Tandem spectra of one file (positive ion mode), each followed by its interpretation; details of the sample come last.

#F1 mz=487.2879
70.066 16.7 <C4H8N+>
72.081 25.0 <C4H10N+>
75.056 21.4 <C2H7N2O+>
86.097 35.5 <C5H12N+>
129.066 16.2 <C5H9N2O2+>
169.061 32.2 <C7H9N2O3+>
185.165 10.2 <C10H21N2O+>
186.088 100.0 <C7H12N3O3+>
213.160 7.9 <C11H21N2O2+>
285.156 30.8 <C12H21N4O4+>
Interpretation: C21H39N6O7+; most likely C21H38N6O7 as [M+H]+. No structure assigned. Class: Carboxylic acids and derivatives. (p = 0.92). Elutes at 103 s.

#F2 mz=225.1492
105.070 21.4 <C8H9+>
107.086 44.2 <C8H11+>
119.086 45.7 <C9H11+>
121.101 29.2 <C9H13+>
155.070 53.5 <C8H11O3+ loss of C5H10>
161.133 100.0 <C12H17+ loss of CH2O2 + H2O>
179.143 27.0 <C12H19O+ loss of CH2O2>
189.127 21.5 <C13H17O+ loss of 2 H2O>
207.137 37.5
225.149 24.7 <precursor>
Interpretation: The ion is C13H21O3+. (p = 1.00). Elutes at 115 s.

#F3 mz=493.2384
70.065 8.1 <C4H8N+>
72.081 12.3 <C4H10N+>
84.081 5.9 <C5H10N+>
86.096 9.7 <C5H12N+>
234.086 14.6 <C9H13N3NaO3+>
252.096 11.8
335.132 6.1
363.129 12.3 <C14H20N4NaO6+>
380.155 78.6 <C14H23N5NaO6+>
493.237 100.0 <precursor>
Interpretation: C20H34N6NaO7+; most likely C20H34N6O7 as [M+Na]+. No structure assigned. (p = 0.94). Elutes at 116 s.
Candidates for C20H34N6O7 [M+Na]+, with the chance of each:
CCC(C)C(NC(=O)C(CCC(N)=O)NC(=O)C1CCCN1C(=O)C(N)CC(N)=O)C(=O)O (in silico), p=0.10
none of these, p=0.90

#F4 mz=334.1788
70.065 30.8 <C4H8N+>
72.081 13.7 <C4H10N+>
84.081 24.9 <C5H10N+>
86.097 100.0 <C5H12N+>
116.071 13.0 <C5H10NO2+>
120.081 27.7 <C8H10N+>
150.058 16.1 <C5H12NO2S+>
157.134 70.0 <C8H17N2O+>
185.129 16.3 <C9H17N2O2+>
187.108 21.9 <C8H15N2O3+>
Interpretation: C14H28N3O4S+; most likely C14H27N3O4S as [M+H]+. No structure assigned. (p = 0.96). Elutes at 117 s.
Candidates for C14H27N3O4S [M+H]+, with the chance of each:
Ala-Ile-Met, CCC(C)C(NC(=O)C(C)N)C(=O)NC(CCSC)C(=O)O, p=0.30
Ala-Leu-Met, CSCCC(NC(=O)C(CC(C)C)NC(=O)C(C)N)C(=O)O, p=0.08
none of these, p=0.62

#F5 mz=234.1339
70.066 15.9 <C4H8N+>
72.081 6.6 <C4H10N+>
84.081 8.2 <C5H10N+>
84.960 13.2
86.097 20.8 <C5H12N+>
104.071 100.0 <C4H10NO2+>
114.066 31.6
202.107 7.8 <C9H16NO4+ loss of CH4O>
210.951 8.1
215.083 6.8
Interpretation: C10H20NO5+; most likely C10H19NO5 as [M+H]+. No structure assigned. Class: Carboxylic acids and derivatives. (p = 0.96). Elutes at 118 s.
Candidates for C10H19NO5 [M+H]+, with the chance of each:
Methyl pantothenate, COC(=O)CCNC(=O)C(O)C(C)(C)CO, p=0.28
Hopantenic acid, CC(C)(CO)C(O)C(=O)NCCCC(=O)O, p=0.12
none of these, p=0.60

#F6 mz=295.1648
70.065 6.0 <C4H8N+>
72.081 8.5 <C4H10N+>
84.081 16.7 <C5H10N+>
86.097 100.0 <C5H12N+>
120.081 9.7 <C8H10N+>
129.102 8.3 <C6H13N2O+>
130.086 8.1 <C6H12NO2+>
136.076 22.4 <C8H10NO+>
182.081 10.5 <C9H12NO3+>
295.166 10.4 <precursor>
Interpretation: [M+H]+ of C15H22N2O4: H-Leu-Tyr-OH, CC(C)CC(N)C(=O)NC(Cc1ccc(O)cc1)C(=O)O, or an isomer much like it. Class: Carboxylic acids and derivatives. (p = 0.96). Elutes at 122 s.
Candidates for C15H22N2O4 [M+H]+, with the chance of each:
H-Leu-Tyr-OH, CC(C)CC(N)C(=O)NC(Cc1ccc(O)cc1)C(=O)O, p=0.23
Ile-Tyr, CCC(C)C(N)C(=O)NC(Cc1ccc(O)cc1)C(=O)O, p=0.07
none of these, p=0.70

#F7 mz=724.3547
70.065 100.0 <C4H8N+>
72.081 22.9 <C4H10N+>
169.134 21.9 <C9H17N2O+>
185.092 22.1 <C8H13N2O3+>
197.131 6.9
242.115 6.0
325.150 6.9
343.159 6.8
461.164 6.0
498.525 6.5
Interpretation: C32H50N7O12+; most likely C32H49N7O12 as [M+H]+. No structure assigned. Class: Polypeptides. (p = 0.91). Elutes at 124 s.
Candidates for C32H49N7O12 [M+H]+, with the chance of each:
CC(C)C(N)C(=O)N1CCCC1C(=O)NC(CO)C(=O)NCC(=O)NC(C(=O)NC(C(=O)NC(Cc1ccc(O)cc1)C(=O)O)C(C)O)C(C)O (in silico), p=0.13
none of these, p=0.87

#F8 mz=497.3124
70.065 18.5 <C4H8N+>
84.081 24.2 <C5H10N+>
98.096 21.5 <C6H12N+>
112.112 45.8 <C7H14N+>
129.139 36.8 <C7H17N2+>
147.044 21.2 <C9H7O2+>
204.102 18.5 <C12H14NO2+>
362.245 19.6 <C20H32N3O3+>
377.255 38.8 <C20H33N4O3+>
497.313 100.0 <precursor>
Interpretation: C28H41N4O4+; most likely C28H40N4O4 as [M+H]+. No structure assigned. (p = 0.92). Elutes at 126 s.
Candidates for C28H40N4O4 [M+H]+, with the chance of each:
O=C1CC(c2ccc(O)cc2)NCCCNCCCCN(C(=O)CCc2ccc(O)cc2)CCCN1 (in silico), p=0.20
none of these, p=0.80

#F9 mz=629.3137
70.065 100.0 <C4H8N+>
72.081 32.6 <C4H10N+>
86.097 35.3 <C5H12N+>
114.066 13.3 <C4H8N3O+>
157.134 17.8 <C8H17N2O+>
169.134 71.2 <C9H17N2O+>
197.129 62.7 <C10H17N2O2+>
245.077 14.8
342.131 14.5 <C14H20N3O7+>
385.243 16.4
Interpretation: C27H45N6O11+; most likely C27H44N6O11 as [M+H]+. No structure assigned. Class: Polypeptides. (p = 0.96). Elutes at 129 s.
Candidates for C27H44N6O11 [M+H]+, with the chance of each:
CC(NC(=O)C(NC(=O)C(NC(=O)C1CCCN1C(=O)C(CCC(=O)O)NC(=O)C(N)CC(=O)O)C(C)C)C(C)C)C(=O)O (in silico), p=0.13
none of these, p=0.87

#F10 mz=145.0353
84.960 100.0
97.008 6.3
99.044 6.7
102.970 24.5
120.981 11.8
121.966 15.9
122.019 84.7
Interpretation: Unknown. Elutes at 130 s.

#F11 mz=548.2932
70.065 18.3 <C4H8N+>
72.081 19.5 <C4H10N+>
86.097 100.0 <C5H12N+>
159.113 72.5 <C7H15N2O2+>
187.108 57.1 <C8H15N2O3+>
213.087 18.1 <C9H13N2O4+>
215.140 29.3 <C10H19N2O3+>
231.098 30.7 <C9H15N2O5+>
243.134 41.5 <C11H19N2O4+>
300.192 16.7 <C14H26N3O4+>
Interpretation: C23H42N5O10+; most likely C23H41N5O10 as [M+H]+. No structure assigned. Class: Carboxylic acids and derivatives. (p = 0.93). Elutes at 135 s.
Candidates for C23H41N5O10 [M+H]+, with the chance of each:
CC(C)CC(NC(=O)C(NC(=O)C(N)CO)C(C)C)C(=O)NC(CCC(=O)O)C(=O)NC(C(=O)O)C(C)O (in silico), p=0.14
none of these, p=0.86

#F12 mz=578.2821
70.065 59.6 <C4H8N+>
72.081 23.0 <C4H10N+>
84.045 16.3 <C4H6NO+>
84.081 20.7 <C5H10N+>
86.097 43.9 <C5H12N+>
129.102 18.2 <C6H13N2O+>
136.076 16.1 <C8H10NO+>
338.167 15.9
481.225 18.5 <C20H34N4NaO8+ loss of C5H7NO>
578.281 100.0 <precursor>
Interpretation: C25H41N5NaO9+; most likely C25H41N5O9 as [M+Na]+. No structure assigned. Class: Polypeptides. Another ion of the same compound would help confirm this. (p = 0.91). Elutes at 135 s.

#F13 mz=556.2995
70.065 59.0 <C4H8N+>
72.081 34.9 <C4H10N+>
74.060 15.0 <C3H8NO+>
84.081 10.9 <C5H10N+>
86.097 13.1 <C5H12N+>
116.071 21.8 <C5H10NO2+>
209.092 13.7 <C10H13N2O3+>
213.124 100.0 <C10H17N2O3+>
227.102 13.0 <C10H15N2O4+>
230.114 13.3 <C9H16N3O4+>
Interpretation: C25H42N5O9+; most likely C25H41N5O9 as [M+H]+. No structure assigned. Class: Polypeptides. (p = 0.97). Elutes at 135 s.
Candidates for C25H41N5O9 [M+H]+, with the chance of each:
CC(=O)NC(C(=O)NC(C(=O)NC(C(=O)N1CCCC1C(=O)N1CCCC1C(=O)O)C(C)C)C(C)O)C(C)O (in silico), p=0.20
none of these, p=0.80

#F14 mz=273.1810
70.066 6.0 <C4H8N+>
72.081 14.2 <C4H10N+>
84.081 10.1 <C5H10N+>
86.097 13.8 <C5H12N+>
110.071 4.8
210.149 7.0 <C12H20NO2+ loss of CH5NO2>
219.150 9.3 <C13H19N2O+ loss of 3 H2O>
255.113 6.2
255.171 13.7 <C13H23N2O3+ loss of H2O>
273.181 100.0 <precursor>
Interpretation: Tentative composition C13H25N2O4+. (p = 0.78). Elutes at 143 s.

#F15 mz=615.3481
70.066 96.7 <C4H8N+>
72.081 43.5 <C4H10N+>
84.045 35.4 <C4H6NO+>
84.081 21.8 <C5H10N+>
86.097 100.0 <C5H12N+>
101.071 46.0 <C4H9N2O+>
110.071 23.3 <C5H8N3+>
129.103 21.6 <C6H13N2O+>
136.076 27.2 <C8H10NO+>
197.129 34.0 <C10H17N2O2+>
Interpretation: C26H47N8O9+; most likely C26H46N8O9 as [M+H]+. No structure assigned. (p = 0.94). Elutes at 149 s.

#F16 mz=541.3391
70.065 10.0 <C4H8N+>
84.081 8.9 <C5H10N+>
86.097 8.3 <C5H12N+>
112.112 34.3 <C7H14N+>
129.139 29.0 <C7H17N2+>
151.076 9.9 <C9H11O2+>
191.070 100.0 <C11H11O3+>
248.128 19.9 <C14H18NO3+>
377.255 12.9 <C20H33N4O3+>
541.339 69.0 <precursor>
Interpretation: C30H45N4O5+; most likely C30H44N4O5 as [M+H]+. No structure assigned. (p = 0.90). Elutes at 150 s.

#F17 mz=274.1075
70.066 16.7 <C4H8N+>
72.081 6.0 <C4H10N+>
84.081 13.0 <C5H10N+>
86.097 26.9
120.081 23.0 <C8H10N+>
137.047 2.7
175.119 6.2
201.091 5.3 <C13H13O2+ loss of C2H3NO2>
228.102 68.2 <C14H14NO2+ loss of CH2O2>
274.107 100.0 <precursor>
Interpretation: C15H16NO4+; most likely C15H15NO4 as [M+H]+. No structure assigned. Class: Carboxylic acids and derivatives. (p = 0.93). Elutes at 156 s.

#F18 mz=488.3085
70.066 26.6 <C4H8N+>
72.081 80.2 <C4H10N+>
84.081 10.5 <C5H10N+>
86.097 100.0 <C5H12N+>
143.118 33.7 <C7H15N2O+>
171.113 31.7 <C8H15N2O2+>
185.165 13.3 <C10H21N2O+>
225.160 9.4 <C12H21N2O2+>
236.128 10.1 <C13H18NO3+>
270.181 30.4 <C13H24N3O3+>
Interpretation: C22H42N5O7+; most likely C22H41N5O7 as [M+H]+. No structure assigned. Class: Carboxylic acids and derivatives. (p = 0.97). Elutes at 158 s.

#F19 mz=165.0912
67.055 4.1 <C5H7+ loss of C5H6O2>
91.054 28.2 <C7H7+ loss of C3H6O2>
109.102 5.0 <C8H13+ loss of C2O2>
119.086 100.0 <C9H11+ loss of CH2O2>
120.081 23.1
120.089 5.5
137.096 31.7 <C9H13O+ loss of CO>
141.979 7.3
147.080 5.6 <C10H11O+ loss of H2O>
165.089 5.3 <precursor>
Interpretation: Formula only (level 4): ion C10H13O2+; adduct uncertain. Elutes at 162 s.

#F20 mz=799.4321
70.065 60.2 <C4H8N+>
72.081 9.9 <C4H10N+>
84.045 48.5 <C4H6NO+>
84.081 8.9 <C5H10N+>
86.097 44.7 <C5H12N+>
101.071 100.0 <C4H9N2O+>
157.097 18.0 <C7H13N2O2+>
185.093 12.7 <C8H13N2O3+>
226.119 16.5 <C10H16N3O3+>
313.151 13.3
Interpretation: C34H59N10O12+; most likely C34H58N10O12 as [M+H]+. No structure assigned. (p = 0.92). Elutes at 167 s.
